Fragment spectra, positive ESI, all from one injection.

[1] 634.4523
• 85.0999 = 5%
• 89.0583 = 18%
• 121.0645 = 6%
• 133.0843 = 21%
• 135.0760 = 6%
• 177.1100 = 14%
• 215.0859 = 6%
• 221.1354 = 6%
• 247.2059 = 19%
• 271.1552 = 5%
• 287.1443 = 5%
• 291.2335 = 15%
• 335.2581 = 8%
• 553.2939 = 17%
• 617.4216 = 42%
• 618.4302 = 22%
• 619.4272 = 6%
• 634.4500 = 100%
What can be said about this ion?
Nonoxynol-9, CCCCCCCCCc1ccc(OCCOCCOCCOCCOCCOCCOCCOCCOCCO)cc1 or a close isomer (C33H60O10, [M+NH4]+). Confidence 0.91. Retention time: 490 s.
Candidates for C33H60O10 [M+NH4]+, with the chance of each: Nonoxynol-9, CCCCCCCCCc1ccc(OCCOCCOCCOCCOCCOCCOCCOCCOCCO)cc1, p=0.42 | CCCCCCC(C)(C)c1ccc(OCCOCCOCCOCCOCCOCCOCCOCCOCCO)cc1, p=0.08 | CCC(C)CC(C)(CC)c1ccc(OCCOCCOCCOCCOCCOCCOCCOCCOCCO)cc1, p=0.04 | other, p=0.46
Fragment ions: 85.0999 C6H13+ | 89.0583 C4H9O2+ | 121.0645 C8H9O+ | 133.0843 C6H13O3+ | 215.0859 C17H11+ | 247.2059 C17H27O+ | 287.1443 C21H19O+ | 291.2335 C19H31O2+ | 335.2581 C21H35O3+ | 617.4216 C33H61O10+ (NH3 lost) | 634.4500 precursor

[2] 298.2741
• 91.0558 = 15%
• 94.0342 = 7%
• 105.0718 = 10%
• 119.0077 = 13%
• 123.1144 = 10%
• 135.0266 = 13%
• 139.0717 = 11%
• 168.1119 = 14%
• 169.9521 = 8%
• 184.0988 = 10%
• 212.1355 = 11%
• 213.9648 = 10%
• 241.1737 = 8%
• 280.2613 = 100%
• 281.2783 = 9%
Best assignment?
Composition C18H36NO2+; not identified further. Confidence 0.97. Retention time: 383 s.
Fragment ions: 280.2613 C18H34NO+ (H2O lost)

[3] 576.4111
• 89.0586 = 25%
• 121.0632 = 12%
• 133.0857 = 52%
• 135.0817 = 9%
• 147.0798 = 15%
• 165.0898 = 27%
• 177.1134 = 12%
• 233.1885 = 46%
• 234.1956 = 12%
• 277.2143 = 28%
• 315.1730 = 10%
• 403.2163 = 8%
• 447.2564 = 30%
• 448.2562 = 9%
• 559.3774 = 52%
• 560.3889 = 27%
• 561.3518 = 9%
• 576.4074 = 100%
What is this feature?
Composition C30H58NO9+; not identified further. Confidence 0.99. Retention time: 455 s.
Fragment ions: 89.0586 C4H9O2+ | 121.0632 C8H9O+ | 133.0857 C6H13O3+ | 147.0798 C10H11O+ | 165.0898 C10H13O2+ | 233.1885 C16H25O+ | 277.2143 C18H29O2+ | 315.1730 C23H23O+ | 447.2564 C22H39O9+ (C8H19N lost) | 448.2562 C21H38NO9+ (C9H20 lost) | 576.4074 precursor

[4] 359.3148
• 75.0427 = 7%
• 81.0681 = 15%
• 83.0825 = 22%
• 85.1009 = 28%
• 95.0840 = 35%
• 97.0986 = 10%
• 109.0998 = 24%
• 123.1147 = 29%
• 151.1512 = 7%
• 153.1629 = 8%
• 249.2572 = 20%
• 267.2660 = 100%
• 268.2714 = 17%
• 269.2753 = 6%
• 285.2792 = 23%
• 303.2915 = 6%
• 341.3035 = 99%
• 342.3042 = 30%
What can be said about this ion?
[M+H]+ of C21H42O4. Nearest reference: MG 18:0; the fit is partial. Branching and the place of the chain on the backbone are not determined. Class: monoacylglycerol. Retention time: 627 s.
Fragment ions: 75.0427 C3H7O2+ | 85.1009 C6H13+ | 95.0840 C7H11+ | 109.0998 C8H13+ | 249.2572 C18H33+ (C3H10O4 lost) | 267.2660 C18H35O+ (C3H8O3 lost) | 285.2792 C18H37O2+ (C3H6O2 lost) | 341.3035 C21H41O3+ (H2O lost)

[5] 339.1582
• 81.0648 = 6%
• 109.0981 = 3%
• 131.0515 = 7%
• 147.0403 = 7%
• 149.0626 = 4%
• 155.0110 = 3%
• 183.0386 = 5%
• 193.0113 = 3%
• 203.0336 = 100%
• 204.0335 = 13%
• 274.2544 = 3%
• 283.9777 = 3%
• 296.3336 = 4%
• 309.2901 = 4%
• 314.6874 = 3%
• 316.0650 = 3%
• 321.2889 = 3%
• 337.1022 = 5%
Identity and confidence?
C21H23O4+; most likely C21H22O4 as [M+H]+. No structure assigned. Class: Coumarins and derivatives. Confidence 0.91. Retention time: 523 s.
Candidates for C21H22O4 [M+H]+, with the chance of each: C=CC(C)(CCC=C(C)C)Oc1c2ccoc2cc2oc(=O)ccc12, p=0.15 | Bergamottin, CC(C)=CCCC(C)=CCOc1c2ccoc2cc2oc(=O)ccc12, p=0.09 | CC(C)=CCCC(C)=CCOc1cc(=O)oc2cc3occc3cc12, p=0.05 | Archangelin, CC1=C(COc2c3ccoc3cc3oc(=O)ccc23)CCC(C)(C)C1, p=0.04 | 8-geranyloxypsoralen, CC(C)=CCCC(C)=CCOc1c2occc2cc2ccc(=O)oc12, p=0.03 | other, p=0.64
Fragment ions: 203.0336 C11H7O4+ (C10H16 lost)

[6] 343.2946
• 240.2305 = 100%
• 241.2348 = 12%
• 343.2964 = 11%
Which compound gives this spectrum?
Composition C19H39N2O3+; not identified further. Class: Carboxylic acids and derivatives. Confidence 1.00. Retention time: 313 s.
Fragment ions: 240.2305 C15H30NO+ (C4H9NO2 lost) | 343.2964 precursor

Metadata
Species: Citrus sinensis
Acquired on: maXis 4G
Sample: material: leaf; strain: Valencia orange; extract: ethanol
Project: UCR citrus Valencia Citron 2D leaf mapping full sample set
